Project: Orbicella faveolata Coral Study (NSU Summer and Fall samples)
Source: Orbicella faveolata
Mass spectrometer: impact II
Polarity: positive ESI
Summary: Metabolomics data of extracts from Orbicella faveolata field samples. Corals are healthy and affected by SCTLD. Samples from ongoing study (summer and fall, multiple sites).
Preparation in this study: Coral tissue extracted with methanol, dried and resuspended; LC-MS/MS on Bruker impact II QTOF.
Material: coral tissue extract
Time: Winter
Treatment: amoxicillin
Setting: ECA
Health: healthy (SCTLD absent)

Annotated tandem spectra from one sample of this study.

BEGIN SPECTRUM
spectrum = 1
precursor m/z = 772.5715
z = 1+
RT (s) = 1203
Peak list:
* 104.107=1.00 = C5H14NO+
* 105.111=0.05
* 132.102=0.31 = C6H14NO2+
* 178.107=0.06 = C7H16NO4+
* 184.073=0.10
* 770.553=0.09
* 772.568=0.90 = C46H78NO8+ (precursor)
END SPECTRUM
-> Tentative composition C46H78NO8+.

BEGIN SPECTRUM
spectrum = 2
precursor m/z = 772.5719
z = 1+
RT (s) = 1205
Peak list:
* 86.097=0.05 = C5H12N+
* 104.107=1.00 = C5H14NO+
* 105.110=0.06
* 132.102=0.35 = C6H14NO2+
* 178.108=0.06 = C7H16NO4+
* 184.073=0.09
* 770.554=0.07
* 772.569=0.93 = C46H78NO8+ (precursor)
END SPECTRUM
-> Tentative composition C46H78NO8+.

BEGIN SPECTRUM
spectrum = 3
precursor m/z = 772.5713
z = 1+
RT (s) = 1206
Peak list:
* 104.107=1.00 = C5H14NO+
* 105.110=0.05
* 132.102=0.31 = C6H14NO2+
* 178.107=0.05 = C7H16NO4+
* 184.073=0.08
* 770.554=0.06
* 772.569=0.91 = C46H78NO8+ (precursor)
END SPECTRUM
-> Tentative composition C46H78NO8+.

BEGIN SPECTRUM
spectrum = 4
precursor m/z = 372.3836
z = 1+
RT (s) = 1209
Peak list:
* 74.060=0.22 = C3H8NO+
* 85.101=0.02 = C6H13+
* 372.383=1.00 = C23H50NO2+ (precursor)
END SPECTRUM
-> C23H50NO2+; most likely C23H49NO2 as [M+H]+. No structure assigned.

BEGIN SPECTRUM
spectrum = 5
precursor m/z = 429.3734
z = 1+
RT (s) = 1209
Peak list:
* 137.096=0.06 = C9H13O+
* 149.096=0.12 = C10H13O+
* 163.112=0.10 = C11H15O+
* 165.091=1.00 = C10H13O2+
* 166.095=0.11
* 177.091=0.13 = C11H13O2+
* 191.106=0.19 = C12H15O2+
* 205.122=0.09 = C13H17O2+
* 429.372=0.78 = C29H49O2+ (precursor)
END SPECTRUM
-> Composition C29H49O2+; not identified further.
Possible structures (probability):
- Cc1c(C)c2c(c(C)c1O)C=CC(C)(CCCC(C)CCCC(C)CCCC(C)C)O2 as [M+H]+, p=12%
- Tocopherylquinone, CC1=C(C)C(=O)C(CCC(C)(O)CCCC(C)CCCC(C)CCCC(C)C)=C(C)C1=O as [M+H-H2O]+, p=9%
- Cc1c(C)c2c(c(C)c1O)CCC(C)(CCCC(C)CCCC(C)CCCC(C)(C)O)O2 as [M+H-H2O]+, p=4%
- 13-hydroxy-alpha-tocopherol, Cc1c(C)c2c(c(C)c1O)CCC(C)(CCCC(C)CCCC(C)CCCC(C)CO)O2 as [M+H-H2O]+, p=3%
- not listed, p=72%

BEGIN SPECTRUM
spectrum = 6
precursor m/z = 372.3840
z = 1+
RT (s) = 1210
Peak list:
* 74.060=0.22 = C3H8NO+
* 85.102=0.01 = C6H13+
* 372.383=1.00 = C23H50NO2+ (precursor)
END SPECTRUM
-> C23H50NO2+; most likely C23H49NO2 as [M+H]+. No structure assigned.

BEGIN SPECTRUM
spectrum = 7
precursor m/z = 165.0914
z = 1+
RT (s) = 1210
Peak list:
* 79.054=0.04 = C6H7+
* 81.070=0.03 = C6H9+
* 91.054=0.09 = C7H7+
* 107.049=0.12 = C7H7O+
* 109.101=0.07 = C8H13+
* 119.086=0.07 = C9H11+
* 121.065=0.03 = C8H9O+
* 122.073=0.14 = C8H10O+•
* 137.096=0.19 = C9H13O+
* 165.091=1.00 = C10H13O2+ (precursor)
END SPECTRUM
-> Composition C10H13O2+; not identified further. May be an in-source fragment.

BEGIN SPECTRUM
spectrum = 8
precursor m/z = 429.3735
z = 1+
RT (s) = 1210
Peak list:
* 137.096=0.05 = C9H13O+
* 149.096=0.13 = C10H13O+
* 163.112=0.10 = C11H15O+
* 165.091=1.00 = C10H13O2+
* 166.095=0.09
* 177.091=0.14 = C11H13O2+
* 191.107=0.21 = C12H15O2+
* 205.122=0.09 = C13H17O2+
* 429.372=0.77 = C29H49O2+ (precursor)
END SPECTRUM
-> Composition C29H49O2+; not identified further.
Possible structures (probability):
- Cc1c(C)c2c(c(C)c1O)C=CC(C)(CCCC(C)CCCC(C)CCCC(C)C)O2 as [M+H]+, p=12%
- Tocopherylquinone, CC1=C(C)C(=O)C(CCC(C)(O)CCCC(C)CCCC(C)CCCC(C)C)=C(C)C1=O as [M+H-H2O]+, p=9%
- Cc1c(C)c2c(c(C)c1O)CCC(C)(CCCC(C)CCCC(C)CCCC(C)(C)O)O2 as [M+H-H2O]+, p=4%
- 13-hydroxy-alpha-tocopherol, Cc1c(C)c2c(c(C)c1O)CCC(C)(CCCC(C)CCCC(C)CCCC(C)CO)O2 as [M+H-H2O]+, p=3%
- not listed, p=72%

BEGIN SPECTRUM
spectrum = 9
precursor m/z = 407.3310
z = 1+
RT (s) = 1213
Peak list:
* 95.085=0.09 = C7H11+
* 109.101=0.07 = C8H13+
* 123.117=0.06 = C9H15+
* 155.085=0.06 = C12H11+
* 173.096=0.14 = C12H13O+
* 183.115=0.07
* 195.117=0.10 = C15H15+
* 197.132=0.06 = C15H17+
* 209.133=0.06 = C16H17+
* 214.135=0.11 = C15H18O+•
* 227.143=0.06 = C16H19O+
* 241.159=0.06 = C17H21O+
* 268.183=0.06 = C19H24O+•
* 407.330=1.00 = C29H43O+ (precursor)
END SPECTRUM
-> Precursor ion composition C29H43O+; no structure assigned.

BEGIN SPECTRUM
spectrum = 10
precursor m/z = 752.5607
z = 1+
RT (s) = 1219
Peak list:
* 81.070=0.26 = C6H9+
* 91.054=0.16 = C7H7+
* 95.086=0.29 = C7H11+
* 105.070=0.17 = C8H9+
* 119.086=0.22 = C9H11+
* 121.101=0.17 = C9H13+
* 294.316=0.18 = C20H40N+
* 307.300=0.15 = C21H39O+
* 361.273=0.84 = C23H37O3+
* 362.277=0.18
* 392.292=0.51 = C20H43NO4P+
* 572.501=0.23
* 611.538=0.21 = C41H71O3+
* 752.558=1.00 = C43H79NO7P+ (precursor)
END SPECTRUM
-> Composition C43H79NO7P+; not identified further.

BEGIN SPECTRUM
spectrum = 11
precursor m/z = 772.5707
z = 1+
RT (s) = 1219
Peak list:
* 104.107=0.96 = C5H14NO+
* 105.110=0.05
* 132.102=0.35 = C6H14NO2+
* 178.107=0.05 = C7H16NO4+
* 184.073=0.17
* 772.570=1.00 = C46H78NO8+ (precursor)
END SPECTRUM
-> Tentative composition C46H78NO8+.

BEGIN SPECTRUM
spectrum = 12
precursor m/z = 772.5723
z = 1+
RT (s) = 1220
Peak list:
* 86.096=0.05 = C5H12N+
* 104.107=0.94 = C5H14NO+
* 105.110=0.04
* 132.102=0.31 = C6H14NO2+
* 178.107=0.05 = C7H16NO4+
* 184.073=0.17
* 772.570=1.00 = C46H78NO8+ (precursor)
END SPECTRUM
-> Tentative composition C46H78NO8+.

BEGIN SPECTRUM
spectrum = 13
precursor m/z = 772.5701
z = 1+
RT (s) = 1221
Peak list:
* 86.096=0.04 = C5H12N+
* 104.107=1.00 = C5H14NO+
* 105.110=0.06
* 132.102=0.32 = C6H14NO2+
* 178.107=0.06 = C7H16NO4+
* 184.074=0.10
* 772.570=0.97 = C46H78NO8+ (precursor)
END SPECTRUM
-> Tentative composition C46H78NO8+.

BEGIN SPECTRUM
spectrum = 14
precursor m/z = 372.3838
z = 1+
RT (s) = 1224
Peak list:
* 71.085=0.01 = C5H11+
* 74.060=0.23 = C3H8NO+
* 75.063=0.01
* 85.101=0.01 = C6H13+
* 92.071=0.01 = C3H10NO2+
* 372.383=1.00 = C23H50NO2+ (precursor)
END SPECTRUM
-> C23H50NO2+; most likely C23H49NO2 as [M+H]+. No structure assigned.

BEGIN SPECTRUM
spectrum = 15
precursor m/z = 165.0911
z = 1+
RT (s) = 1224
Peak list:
* 79.055=0.05 = C6H7+
* 91.054=0.08 = C7H7+
* 107.049=0.15 = C7H7O+
* 109.102=0.07 = C8H13+
* 122.073=0.14 = C8H10O+•
* 137.096=0.26 = C9H13O+
* 165.091=1.00 = C10H13O2+ (precursor)
END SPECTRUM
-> Composition C10H13O2+; not identified further. May be an in-source fragment.

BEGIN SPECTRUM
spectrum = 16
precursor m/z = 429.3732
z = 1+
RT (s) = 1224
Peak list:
* 149.096=0.12 = C10H13O+
* 163.112=0.09 = C11H15O+
* 165.091=1.00 = C10H13O2+
* 166.095=0.11
* 177.091=0.11 = C11H13O2+
* 191.107=0.21 = C12H15O2+
* 205.123=0.08 = C13H17O2+
* 429.371=0.72 = C29H49O2+ (precursor)
END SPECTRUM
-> Composition C29H49O2+; not identified further.
Possible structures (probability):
- Cc1c(C)c2c(c(C)c1O)C=CC(C)(CCCC(C)CCCC(C)CCCC(C)C)O2 as [M+H]+, p=12%
- Tocopherylquinone, CC1=C(C)C(=O)C(CCC(C)(O)CCCC(C)CCCC(C)CCCC(C)C)=C(C)C1=O as [M+H-H2O]+, p=9%
- Cc1c(C)c2c(c(C)c1O)CCC(C)(CCCC(C)CCCC(C)CCCC(C)(C)O)O2 as [M+H-H2O]+, p=4%
- 13-hydroxy-alpha-tocopherol, Cc1c(C)c2c(c(C)c1O)CCC(C)(CCCC(C)CCCC(C)CCCC(C)CO)O2 as [M+H-H2O]+, p=3%
- not listed, p=72%

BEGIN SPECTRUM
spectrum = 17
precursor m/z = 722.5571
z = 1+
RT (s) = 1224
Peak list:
* 104.107=1.00 = C5H14NO+
* 105.110=0.05
* 132.102=0.29 = C6H14NO2+
* 178.108=0.06 = C7H16NO4+
* 722.555=0.80 = C42H76NO8+ (precursor)
END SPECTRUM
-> C42H76NO8+; most likely C42H75NO8 as [M+H]+. No structure assigned. Class: Glycerolipids.

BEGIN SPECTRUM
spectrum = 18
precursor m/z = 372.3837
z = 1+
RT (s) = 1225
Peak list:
* 71.085=0.01 = C5H11+
* 74.060=0.22 = C3H8NO+
* 85.101=0.01 = C6H13+
* 92.071=0.01 = C3H10NO2+
* 372.383=1.00 = C23H50NO2+ (precursor)
END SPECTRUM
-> C23H50NO2+; most likely C23H49NO2 as [M+H]+. No structure assigned.

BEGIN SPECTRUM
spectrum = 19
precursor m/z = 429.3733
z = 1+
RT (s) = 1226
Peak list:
* 137.096=0.06 = C9H13O+
* 149.096=0.12 = C10H13O+
* 163.112=0.10 = C11H15O+
* 165.091=1.00 = C10H13O2+
* 166.094=0.11
* 177.091=0.13 = C11H13O2+
* 191.106=0.22 = C12H15O2+
* 205.122=0.10 = C13H17O2+
* 429.372=0.71 = C29H49O2+ (precursor)
END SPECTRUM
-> Composition C29H49O2+; not identified further.
Possible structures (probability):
- Cc1c(C)c2c(c(C)c1O)C=CC(C)(CCCC(C)CCCC(C)CCCC(C)C)O2 as [M+H]+, p=12%
- Tocopherylquinone, CC1=C(C)C(=O)C(CCC(C)(O)CCCC(C)CCCC(C)CCCC(C)C)=C(C)C1=O as [M+H-H2O]+, p=9%
- Cc1c(C)c2c(c(C)c1O)CCC(C)(CCCC(C)CCCC(C)CCCC(C)(C)O)O2 as [M+H-H2O]+, p=4%
- 13-hydroxy-alpha-tocopherol, Cc1c(C)c2c(c(C)c1O)CCC(C)(CCCC(C)CCCC(C)CCCC(C)CO)O2 as [M+H-H2O]+, p=3%
- not listed, p=72%

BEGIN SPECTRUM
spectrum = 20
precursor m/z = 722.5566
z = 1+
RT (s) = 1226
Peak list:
* 104.107=1.00 = C5H14NO+
* 105.110=0.04
* 132.102=0.31 = C6H14NO2+
* 178.108=0.06 = C7H16NO4+
* 722.554=0.91
END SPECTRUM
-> C42H76NO8+; most likely C42H75NO8 as [M+H]+. No structure assigned.

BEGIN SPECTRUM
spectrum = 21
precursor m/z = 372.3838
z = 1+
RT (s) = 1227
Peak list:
* 71.085=0.01 = C5H11+
* 74.060=0.23 = C3H8NO+
* 85.101=0.01 = C6H13+
* 92.071=0.01 = C3H10NO2+
* 372.383=1.00 = C23H50NO2+ (precursor)
END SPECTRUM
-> C23H50NO2+; most likely C23H49NO2 as [M+H]+. No structure assigned.

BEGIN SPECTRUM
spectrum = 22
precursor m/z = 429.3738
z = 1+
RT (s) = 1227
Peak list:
* 137.096=0.06 = C9H13O+
* 149.096=0.14 = C10H13O+
* 163.111=0.09 = C11H15O+
* 165.091=1.00 = C10H13O2+
* 166.094=0.10
* 177.091=0.15 = C11H13O2+
* 191.107=0.16 = C12H15O2+
* 205.122=0.11 = C13H17O2+
* 429.372=0.74 = C29H49O2+ (precursor)
END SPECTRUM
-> Composition C29H49O2+; not identified further.
Possible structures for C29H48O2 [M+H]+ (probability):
- Cc1c(C)c2c(c(C)c1O)CCC(C)(C=CCC(C)CCCC(C)CCCC(C)C)O2, p=26%
- not listed, p=74%

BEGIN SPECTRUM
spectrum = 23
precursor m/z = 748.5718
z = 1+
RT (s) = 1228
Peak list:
* 86.096=0.05 = C5H12N+
* 104.107=1.00 = C5H14NO+
* 105.110=0.05
* 132.102=0.31 = C6H14NO2+
* 178.108=0.06 = C7H16NO4+
* 184.073=0.26
* 746.556=0.09
* 746.599=0.06
* 748.570=0.92 = C44H78NO8+ (precursor)
END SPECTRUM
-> Tentative composition C44H78NO8+.

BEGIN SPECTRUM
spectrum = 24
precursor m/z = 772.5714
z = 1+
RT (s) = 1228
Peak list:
* 86.096=0.04
* 104.107=0.95 = C5H14NO+
* 105.110=0.05
* 132.102=0.29 = C6H14NO2+
* 178.108=0.06 = C7H16NO4+
* 772.570=1.00 = C46H78NO8+ (precursor)
END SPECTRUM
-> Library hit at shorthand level: DGCC 36:6 | C46H77NO8 | [M+H]+. Sum composition; the individual chains are not resolved.

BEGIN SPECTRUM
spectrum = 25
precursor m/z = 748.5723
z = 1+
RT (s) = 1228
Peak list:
* 86.097=0.04 = C5H12N+
* 104.107=1.00 = C5H14NO+
* 105.111=0.05
* 132.102=0.34 = C6H14NO2+
* 178.107=0.06 = C7H16NO4+
* 184.073=0.14
* 746.554=0.05
* 748.570=1.00 = C44H78NO8+ (precursor)
END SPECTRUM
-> Tentative composition C44H78NO8+.

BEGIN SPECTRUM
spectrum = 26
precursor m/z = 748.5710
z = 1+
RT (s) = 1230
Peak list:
* 86.096=0.04 = C5H12N+
* 104.107=0.92 = C5H14NO+
* 105.110=0.05
* 132.102=0.30 = C6H14NO2+
* 178.107=0.06 = C7H16NO4+
* 184.073=0.07
* 748.570=1.00 = C44H78NO8+ (precursor)
END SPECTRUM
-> Tentative composition C44H78NO8+.

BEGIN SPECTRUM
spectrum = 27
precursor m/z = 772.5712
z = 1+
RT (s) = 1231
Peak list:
* 86.096=0.05
* 104.107=1.00 = C5H14NO+
* 105.110=0.06
* 132.102=0.38 = C6H14NO2+
* 178.107=0.08 = C7H16NO4+
* 772.570=0.97 = C46H78NO8+ (precursor)
END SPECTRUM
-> [M+H]+ of DGCC 36:6, C46H77NO8; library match, given at the level the spectrum supports.

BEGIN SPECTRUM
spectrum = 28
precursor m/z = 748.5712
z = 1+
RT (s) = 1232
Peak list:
* 86.096=0.05 = C5H12N+
* 104.107=0.96 = C5H14NO+
* 105.110=0.06
* 132.102=0.36 = C6H14NO2+
* 178.107=0.07 = C7H16NO4+
* 184.073=0.04
* 748.569=1.00 = C44H78NO8+ (precursor)
END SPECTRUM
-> Tentative composition C44H78NO8+.

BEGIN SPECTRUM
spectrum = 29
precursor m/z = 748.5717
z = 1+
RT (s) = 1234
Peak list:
* 86.096=0.04 = C5H12N+
* 104.107=0.93 = C5H14NO+
* 105.110=0.06
* 132.102=0.35 = C6H14NO2+
* 178.107=0.07 = C7H16NO4+
* 184.073=0.04
* 748.570=1.00 = C44H78NO8+ (precursor)
END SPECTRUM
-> Tentative composition C44H78NO8+.

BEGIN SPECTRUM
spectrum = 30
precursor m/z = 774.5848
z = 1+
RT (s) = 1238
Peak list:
* 86.096=0.04 = C5H12N+
* 104.107=1.00 = C5H14NO+
* 105.110=0.05
* 132.102=0.31 = C6H14NO2+
* 178.107=0.06 = C7H16NO4+
* 772.570=0.43
* 774.584=0.57 = C46H80NO8+ (precursor)
END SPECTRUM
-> Tentative composition C46H80NO8+.

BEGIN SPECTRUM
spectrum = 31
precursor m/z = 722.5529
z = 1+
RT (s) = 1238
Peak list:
* 86.096=0.04 = C5H12N+
* 104.107=1.00 = C5H14NO+
* 105.110=0.06
* 132.102=0.32 = C6H14NO2+
* 178.107=0.04 = C7H16NO4+
* 720.575=0.06
* 722.554=0.95 = C42H76NO8+ (precursor)
END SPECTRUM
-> C42H76NO8+; most likely C42H75NO8 as [M+H]+. No structure assigned.

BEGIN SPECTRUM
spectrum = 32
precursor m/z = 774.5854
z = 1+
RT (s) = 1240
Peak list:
* 86.097=0.04 = C5H12N+
* 104.107=1.00 = C5H14NO+
* 105.110=0.06
* 132.102=0.31 = C6H14NO2+
* 178.107=0.07 = C7H16NO4+
* 772.569=0.38
* 774.584=0.69 = C46H80NO8+ (precursor)
END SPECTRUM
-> Tentative composition C46H80NO8+.

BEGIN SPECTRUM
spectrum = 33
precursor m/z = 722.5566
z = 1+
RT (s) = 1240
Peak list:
* 104.107=1.00 = C5H14NO+
* 105.110=0.04
* 132.102=0.30 = C6H14NO2+
* 178.107=0.05 = C7H16NO4+
* 720.577=0.07
* 722.555=0.88 = C42H76NO8+ (precursor)
END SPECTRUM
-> C42H76NO8+; most likely C42H75NO8 as [M+H]+. No structure assigned.
